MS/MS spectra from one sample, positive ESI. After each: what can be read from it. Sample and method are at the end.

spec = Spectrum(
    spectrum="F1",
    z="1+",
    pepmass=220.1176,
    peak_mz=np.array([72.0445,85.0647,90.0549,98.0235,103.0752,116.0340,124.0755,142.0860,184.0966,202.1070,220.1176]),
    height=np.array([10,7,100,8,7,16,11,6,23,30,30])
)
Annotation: C9H17NO5, seen as [M+H]+. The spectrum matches pantothenic acid, CC(C)(CO)C(O)C(=O)NCCC(=O)O (MSI level 2). Class: Organooxygen compounds. RT = 34 s.
Peak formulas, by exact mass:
  220.1176 = C9H18NO5+ precursor
  202.1070 = C9H16NO4+ (loss of H2O)
  184.0966 = C9H14NO3+ (loss of 2 H2O)
  142.0860 = C7H12NO2+ (loss of C2H6O3)
  124.0755 = C7H10NO+ (loss of C2H8O4)
  116.0340 = C4H6NO3+
  103.0752 = C5H11O2+
  98.0235 = C4H4NO2+
  90.0549 = C3H8NO2+
  85.0647 = C5H9O+
  72.0445 = C3H6NO+

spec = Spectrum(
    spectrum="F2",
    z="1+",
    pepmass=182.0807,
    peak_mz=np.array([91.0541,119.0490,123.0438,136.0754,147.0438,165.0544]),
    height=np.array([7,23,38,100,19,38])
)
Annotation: [M+H]+ of Tyrosine (C9H11NO3); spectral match. NC(Cc1ccc(O)cc1)C(=O)O. Class: Carboxylic acids and derivatives. RT = 21 s.
Peak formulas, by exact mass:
  165.0544 = C9H9O3+ (loss of NH3)
  147.0438 = C9H7O2+ (loss of H2O + NH3)
  136.0754 = C8H10NO+ (loss of CH2O2)
  123.0438 = C7H7O2+ (loss of C2H5NO)
  119.0490 = C8H7O+ (loss of CH5NO2)
  91.0541 = C7H7+ (loss of C2H5NO3)

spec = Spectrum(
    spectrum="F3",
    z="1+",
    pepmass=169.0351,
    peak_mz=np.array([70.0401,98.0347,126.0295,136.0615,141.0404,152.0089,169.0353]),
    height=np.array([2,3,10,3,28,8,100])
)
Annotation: Level 2: Uric acid | C5H4N4O3 | [M+H]+ | O=c1[nH]c(=O)c2[nH]c(=O)[nH]c2[nH]1. Belongs to Organoheterocyclic compounds / Imidazopyrimidines. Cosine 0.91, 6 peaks. RT = 20 s.
Peak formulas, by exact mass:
  169.0353 = C5H5N4O3+ precursor
  141.0404 = C4H5N4O2+ (loss of CO)
  126.0295 = C4H4N3O2+ (loss of HNCO)
  98.0347 = C3H4N3O+ (loss of C2HNO2)

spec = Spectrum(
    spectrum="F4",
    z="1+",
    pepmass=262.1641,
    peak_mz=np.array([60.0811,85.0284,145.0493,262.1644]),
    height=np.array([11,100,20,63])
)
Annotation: acylcarnitine; CAR 5:0;O; C12H23NO5; [M+H]+. RT = 23 s.
Peak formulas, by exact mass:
  262.1644 = C12H24NO5+ precursor
  145.0493 = C6H9O4+
  85.0284 = C4H5O2+
  60.0811 = C3H10N+

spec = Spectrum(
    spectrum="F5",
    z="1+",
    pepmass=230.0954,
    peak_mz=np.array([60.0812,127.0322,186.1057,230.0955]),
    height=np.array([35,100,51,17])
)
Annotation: [M+H]+, C9H15N3O2S, C[N+](C)(C)C(Cc1c[nH]c(=S)[nH]1)C(=O)[O-], Ergothioneine [level 2]. Compound class: Carboxylic acids and derivatives. RT = 18 s.
Peak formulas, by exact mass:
  230.0955 = C9H16N3O2S+ precursor
  186.1057 = C8H16N3S+ (loss of CO2)
  127.0322 = C5H7N2S+
  60.0812 = C3H10N+ protonated trimethylamine

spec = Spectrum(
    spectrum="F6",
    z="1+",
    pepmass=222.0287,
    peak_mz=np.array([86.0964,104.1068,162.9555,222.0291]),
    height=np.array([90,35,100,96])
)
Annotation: C5H14NO4P, seen as [M+K]+; assigned to Phosphocholine, C[N+](C)(C)CCOP(=O)([O-])O. Confidence 0.91. RT = 16 s.
Candidates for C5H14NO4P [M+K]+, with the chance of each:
  Phosphocholine, C[N+](C)(C)CCOP(=O)([O-])O 0.91
  none of these 0.09
Peak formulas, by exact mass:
  222.0291 = C5H14KNO4P+ precursor
  162.9555 = C2H5KO4P+ (loss of C3H9N)
  104.1068 = C5H14NO+ choline
  86.0964 = C5H12N+

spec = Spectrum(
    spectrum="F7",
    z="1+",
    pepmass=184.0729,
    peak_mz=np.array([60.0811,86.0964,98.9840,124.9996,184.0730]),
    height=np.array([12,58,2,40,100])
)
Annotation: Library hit: Phosphocholine; C5H15NO4P; [M]+; C[N+](C)(C)CCOP(=O)(O)O. (Organic nitrogen compounds > Organonitrogen compounds). RT = 16 s.
Peak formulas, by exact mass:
  184.0730 = C5H15NO4P+ precursor
  124.9996 = C2H6O4P+ (loss of C3H9N)
  98.9840 = H4O4P+ (loss of C5H11N)
  86.0964 = C5H12N+ (loss of H3PO4)
  60.0811 = C3H10N+ protonated trimethylamine

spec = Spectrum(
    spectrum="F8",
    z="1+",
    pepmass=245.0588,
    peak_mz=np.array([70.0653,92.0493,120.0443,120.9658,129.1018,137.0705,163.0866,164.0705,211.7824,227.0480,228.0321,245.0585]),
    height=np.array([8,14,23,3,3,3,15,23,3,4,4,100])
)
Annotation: Ion C9H13N2O4S+, likely [M+H]+ of C9H12N2O4S; structure open. Confidence 0.96. RT = 32 s.
Peak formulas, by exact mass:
  245.0585 = C9H13N2O4S+ precursor
  228.0321 = C9H10NO4S+ (loss of NH3)
  227.0480 = C9H11N2O3S+ (loss of H2O)
  164.0705 = C9H10NO2+ (loss of H3NO2S)
  163.0866 = C9H11N2O+ (loss of H2O3S)
  137.0705 = C7H9N2O+
  129.1018 = C6H13N2O+
  120.0443 = C7H6NO+
  92.0493 = C6H6N+
  70.0653 = C4H8N+

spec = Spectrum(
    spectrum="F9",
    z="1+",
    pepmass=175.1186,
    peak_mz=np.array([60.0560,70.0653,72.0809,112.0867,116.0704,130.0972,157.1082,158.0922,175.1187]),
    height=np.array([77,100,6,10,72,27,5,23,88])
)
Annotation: Neutral formula C6H14N4O2 ([M+H]+); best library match Arginine, SMILES N=C(N)NCCCC(N)C(=O)O. Belongs to Carboxylic acids and derivatives. RT = 17 s.
Peak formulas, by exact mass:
  175.1187 = C6H15N4O2+ precursor
  158.0922 = C6H12N3O2+ (loss of NH3)
  157.1082 = C6H13N4O+ (loss of H2O)
  130.0972 = C5H12N3O+ (loss of CH3NO)
  116.0704 = C5H10NO2+ (loss of CH5N3)
  112.0867 = C5H10N3+ (loss of CH5NO2)
  72.0809 = C4H10N+
  70.0653 = C4H8N+

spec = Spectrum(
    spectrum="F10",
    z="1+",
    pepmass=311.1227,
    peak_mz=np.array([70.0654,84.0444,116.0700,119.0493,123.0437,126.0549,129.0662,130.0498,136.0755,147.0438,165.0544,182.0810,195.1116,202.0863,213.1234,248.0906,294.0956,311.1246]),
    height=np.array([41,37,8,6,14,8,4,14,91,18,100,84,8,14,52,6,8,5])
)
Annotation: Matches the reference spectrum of Glutamyltyrosine. Formula C14H18N2O6, ion [M+H]+, structure NC(CCC(O)=NC(Cc1ccc(O)cc1)C(=O)O)C(=O)O. (Organic acids and derivatives / Carboxylic acids and derivatives). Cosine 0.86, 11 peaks. RT = 33 s.
Peak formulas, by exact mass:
  311.1246 = C14H19N2O6+ precursor
  248.0906 = C13H14NO4+ (loss of CH5NO2)
  202.0863 = C12H12NO2+
  182.0810 = C9H12NO3+
  165.0544 = C9H9O3+
  147.0438 = C9H7O2+
  136.0755 = C8H10NO+ tyrosine immonium
  130.0498 = C5H8NO3+
  123.0437 = C7H7O2+
  119.0493 = C8H7O+
  84.0444 = C4H6NO+

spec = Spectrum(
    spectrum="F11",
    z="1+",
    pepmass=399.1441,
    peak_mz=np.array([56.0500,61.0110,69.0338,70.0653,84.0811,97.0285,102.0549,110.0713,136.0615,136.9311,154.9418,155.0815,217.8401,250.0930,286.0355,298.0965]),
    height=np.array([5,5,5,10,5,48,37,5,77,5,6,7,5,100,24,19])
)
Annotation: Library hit: S-adenosyl-L-methionine; C15H22N6O5S; [M+H]+; C[S+](CCC(N)C(=O)[O-])CC1OC(n2cnc3c(N)ncnc32)C(O)C1O. Compound class: 5-deoxyribonucleosides. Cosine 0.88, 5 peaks. RT = 23 s.
Peak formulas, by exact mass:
  298.0965 = C11H16N5O3S+
  250.0930 = C10H12N5O3+
  136.0615 = C5H6N5+ protonated adenine
  102.0549 = C4H8NO2+
  97.0285 = C5H5O2+

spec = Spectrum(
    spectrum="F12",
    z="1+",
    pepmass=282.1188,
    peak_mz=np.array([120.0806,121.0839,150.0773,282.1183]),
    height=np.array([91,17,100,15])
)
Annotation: Composition C11H16N5O4+; not identified further. Likely class: Purine nucleosides. Confidence 1.00. RT = 28 s.
Peak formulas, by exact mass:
  282.1183 = C11H16N5O4+ precursor
  150.0773 = C6H8N5+
  120.0806 = C8H10N+

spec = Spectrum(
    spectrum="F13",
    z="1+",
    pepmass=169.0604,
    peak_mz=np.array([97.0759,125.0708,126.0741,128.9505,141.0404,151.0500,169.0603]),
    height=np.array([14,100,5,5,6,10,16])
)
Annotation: Ion C7H9N2O3+, likely [M+H]+ of C7H8N2O3; structure open. Confidence 0.98. RT = 27 s.
Peak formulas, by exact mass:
  169.0603 = C7H9N2O3+ precursor
  151.0500 = C7H7N2O2+ (loss of H2O)
  125.0708 = C6H9N2O+ (loss of CO2)
  97.0759 = C5H9N2+ (loss of C2O3)

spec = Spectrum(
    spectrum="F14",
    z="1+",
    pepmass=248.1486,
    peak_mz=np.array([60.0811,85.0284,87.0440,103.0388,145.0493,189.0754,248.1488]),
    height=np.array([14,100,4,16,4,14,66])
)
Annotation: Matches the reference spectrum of CAR 4:0;O: C11H21NO5, ion [M+H]+. Belongs to acylcarnitine. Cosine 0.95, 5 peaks. RT = 21 s.
Peak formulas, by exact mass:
  248.1488 = C11H22NO5+ precursor
  189.0754 = C8H13O5+ (loss of C3H9N)
  103.0388 = C4H7O3+
  85.0284 = C4H5O2+
  60.0811 = C3H10N+

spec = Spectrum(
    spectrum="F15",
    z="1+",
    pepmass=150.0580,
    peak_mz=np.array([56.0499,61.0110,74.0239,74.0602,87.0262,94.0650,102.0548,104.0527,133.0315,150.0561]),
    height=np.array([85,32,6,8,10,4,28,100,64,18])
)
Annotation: C5H11NO2S, seen as [M+H]+. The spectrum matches Methionine, C(=O)(O)C(N)CCSC (MSI level 2). Belongs to Carboxylic acids and derivatives. RT = 20 s.
Peak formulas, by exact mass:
  133.0315 = C5H9O2S+ (loss of NH3)
  104.0527 = C4H10NS+ (loss of CH2O2)
  102.0548 = C4H8NO2+ (loss of CH4S)
  87.0262 = C4H7S+ (loss of CH5NO2)
  74.0602 = C3H8NO+ (loss of C2H4OS)
  74.0239 = C2H4NO2+ (loss of C3H8S)
  61.0110 = C2H5S+ (loss of C3H7NO2)
  56.0499 = C3H6N+ (loss of C2H6O2S)

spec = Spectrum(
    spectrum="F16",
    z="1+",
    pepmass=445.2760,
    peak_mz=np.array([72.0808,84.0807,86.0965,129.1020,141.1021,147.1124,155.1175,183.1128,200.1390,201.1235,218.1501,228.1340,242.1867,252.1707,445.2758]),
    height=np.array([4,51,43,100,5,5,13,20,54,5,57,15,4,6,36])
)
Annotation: Ion C19H37N6O6+, likely [M+H]+ of C19H36N6O6; structure open. Likely class: Polypeptides. Confidence 0.99. RT = 25 s.
Peak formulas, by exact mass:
  445.2758 = C19H37N6O6+ precursor
  252.1707 = C13H22N3O2+
  242.1867 = C12H24N3O2+
  228.1340 = C10H18N3O3+
  218.1501 = C9H20N3O3+
  201.1235 = C9H17N2O3+
  200.1390 = C9H18N3O2+
  183.1128 = C9H15N2O2+
  155.1175 = C8H15N2O+
  147.1124 = C6H15N2O2+
  141.1021 = C7H13N2O+
  129.1020 = C6H13N2O+
  86.0965 = C5H12N+
  84.0807 = C5H10N+
  72.0808 = C4H10N+

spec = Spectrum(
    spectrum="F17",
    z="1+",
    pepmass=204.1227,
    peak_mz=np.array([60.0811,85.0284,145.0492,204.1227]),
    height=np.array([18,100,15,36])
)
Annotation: Composition C9H18NO4+; not identified further. Likely class: Carboxylic acids and derivatives. Confidence 1.00. RT = 16 s.
Peak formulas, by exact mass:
  204.1227 = C9H18NO4+ precursor
  145.0492 = C6H9O4+ (loss of C3H9N)
  85.0284 = C4H5O2+
  60.0811 = C3H10N+

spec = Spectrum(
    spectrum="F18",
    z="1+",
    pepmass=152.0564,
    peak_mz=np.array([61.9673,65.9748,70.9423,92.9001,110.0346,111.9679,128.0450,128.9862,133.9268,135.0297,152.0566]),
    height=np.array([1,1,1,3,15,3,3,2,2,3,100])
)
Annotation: Composition C5H6N5O+; not identified further. Confidence 0.98. RT = 32 s.
Peak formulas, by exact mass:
  152.0566 = C5H6N5O+ precursor
  135.0297 = C5H3N4O+ (loss of NH3)
  110.0346 = C4H4N3O+ (loss of CH2N2)

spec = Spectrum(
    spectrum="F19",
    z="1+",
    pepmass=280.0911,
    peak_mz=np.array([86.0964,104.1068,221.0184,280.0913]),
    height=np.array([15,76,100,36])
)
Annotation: C8H20NO6P, seen as [M+Na]+; assigned to Glycero-3-phosphocholine, C[N+](C)(C)CCOP(=O)([O-])OCC(O)CO. Likely class: Glycerophospholipids. Confidence 0.98. RT = 16 s.
Candidates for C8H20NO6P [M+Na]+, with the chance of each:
  Glycero-3-phosphocholine, C[N+](C)(C)CCOP(=O)([O-])OCC(O)CO 0.98
  none of these 0.02
Peak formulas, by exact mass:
  280.0913 = C8H20NNaO6P+ precursor
  221.0184 = C5H11NaO6P+ (loss of C3H9N)
  104.1068 = C5H14NO+ choline
  86.0964 = C5H12N+

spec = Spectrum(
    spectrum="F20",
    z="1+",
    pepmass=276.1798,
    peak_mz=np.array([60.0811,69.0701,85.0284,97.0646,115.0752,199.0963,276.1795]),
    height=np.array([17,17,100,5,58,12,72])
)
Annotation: CAR 6:0;O, C13H25NO5, [M+H]+; acylcarnitine by its class-specific fragments. RT = 28 s.
Peak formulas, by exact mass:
  276.1795 = C13H26NO5+ precursor
  199.0963 = C10H15O4+ (loss of C3H11NO)
  115.0752 = C6H11O2+
  97.0646 = C6H9O+
  85.0284 = C4H5O2+
  69.0701 = C5H9+
  60.0811 = C3H10N+

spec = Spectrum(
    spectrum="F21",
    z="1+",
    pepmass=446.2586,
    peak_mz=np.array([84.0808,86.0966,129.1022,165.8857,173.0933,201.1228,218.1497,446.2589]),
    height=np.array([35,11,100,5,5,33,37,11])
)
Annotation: Ion C19H36N5O7+, likely [M+H]+ of C19H35N5O7; structure open. Likely class: Polypeptides. Confidence 0.99. RT = 31 s.
Peak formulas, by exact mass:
  446.2589 = C19H36N5O7+ precursor
  218.1497 = C9H20N3O3+
  201.1228 = C9H17N2O3+
  129.1022 = C6H13N2O+
  86.0966 = C5H12N+
  84.0808 = C5H10N+

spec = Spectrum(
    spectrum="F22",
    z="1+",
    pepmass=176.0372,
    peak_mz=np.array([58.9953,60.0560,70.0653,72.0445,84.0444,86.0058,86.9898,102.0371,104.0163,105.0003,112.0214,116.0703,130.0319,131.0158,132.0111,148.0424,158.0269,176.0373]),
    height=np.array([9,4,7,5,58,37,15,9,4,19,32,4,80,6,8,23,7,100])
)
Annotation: Composition C6H10NO3S+; not identified further. Likely class: Carboxylic acids and derivatives. Confidence 1.00. RT = 22 s.
Peak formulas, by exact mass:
  176.0373 = C6H10NO3S+ precursor
  158.0269 = C6H8NO2S+ (loss of H2O)
  148.0424 = C5H10NO2S+ (loss of CO)
  132.0111 = C4H6NO2S+ (loss of C2H4O)
  131.0158 = C5H7O2S+ (loss of CH3NO)
  130.0319 = C5H8NOS+ (loss of CH2O2)
  116.0703 = C5H10NO2+ (loss of COS)
  112.0214 = C5H6NS+ (loss of CH2O2 + H2O)
  105.0003 = C3H5O2S+ (loss of C3H5NO)
  104.0163 = C3H6NOS+ (loss of C3H4O2)
  102.0371 = C4H8NS+ (loss of C2H2O3)
  86.9898 = C3H3OS+ (loss of C3H7NO2)
  86.0058 = C3H4NS+ (loss of C3H6O3)
  84.0444 = C4H6NO+ (loss of C2H4O2S)
  72.0445 = C3H6NO+
  70.0653 = C4H8N+
  58.9953 = C2H3S+

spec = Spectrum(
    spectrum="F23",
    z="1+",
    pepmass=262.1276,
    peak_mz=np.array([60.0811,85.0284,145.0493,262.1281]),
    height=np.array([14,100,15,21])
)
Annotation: acylcarnitine; CAR 4:1;O2; C11H19NO6; [M+H]+. RT = 22 s.
Peak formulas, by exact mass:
  262.1281 = C11H20NO6+ precursor
  145.0493 = C6H9O4+
  85.0284 = C4H5O2+
  60.0811 = C3H10N+

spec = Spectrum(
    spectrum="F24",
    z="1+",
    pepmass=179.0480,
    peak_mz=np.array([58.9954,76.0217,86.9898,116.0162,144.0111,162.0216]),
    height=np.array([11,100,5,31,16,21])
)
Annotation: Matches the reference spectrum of Cys-gly. Formula C5H10N2O3S, ion [M+H]+, structure NC(CS)C(O)=NCC(=O)O. (Carboxylic acids and derivatives). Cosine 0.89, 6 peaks. RT = 20 s.
Peak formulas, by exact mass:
  162.0216 = C5H8NO3S+ (loss of NH3)
  144.0111 = C5H6NO2S+ (loss of H2O + NH3)
  116.0162 = C4H6NOS+ (loss of CH5NO2)
  86.9898 = C3H3OS+ (loss of C2H8N2O2)
  76.0217 = C2H6NS+
  58.9954 = C2H3S+

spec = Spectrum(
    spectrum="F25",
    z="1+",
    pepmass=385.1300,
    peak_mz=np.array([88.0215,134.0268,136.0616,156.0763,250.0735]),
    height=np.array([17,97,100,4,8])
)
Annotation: C14H20N6O5S, seen as [M+H]+; assigned to S-adenosylhomocysteine, Nc1ncnc2c1ncn2C1OC(CSCCC(N)C(=O)O)C(O)C1O. Likely class: 5'-deoxyribonucleosides. Confidence 0.91. RT = 21 s.
Candidates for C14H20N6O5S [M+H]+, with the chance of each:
  S-adenosylhomocysteine, Nc1ncnc2c1ncn2C1OC(CSCCC(N)C(=O)O)C(O)C1O 0.91
  none of these 0.09
Peak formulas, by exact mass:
  250.0735 = C9H16NO5S+
  156.0763 = C6H10N3O2+
  136.0616 = C5H6N5+ protonated adenine
  134.0268 = C4H8NO2S+
  88.0215 = C3H6NS+

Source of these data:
Species: Mus musculus
Instrument: Q Exactive
Preparation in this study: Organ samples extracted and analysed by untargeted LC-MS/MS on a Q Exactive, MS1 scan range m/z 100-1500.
Run details: material: lung; sex: female
Data set: ABX 3D Mouse Plates 22-28
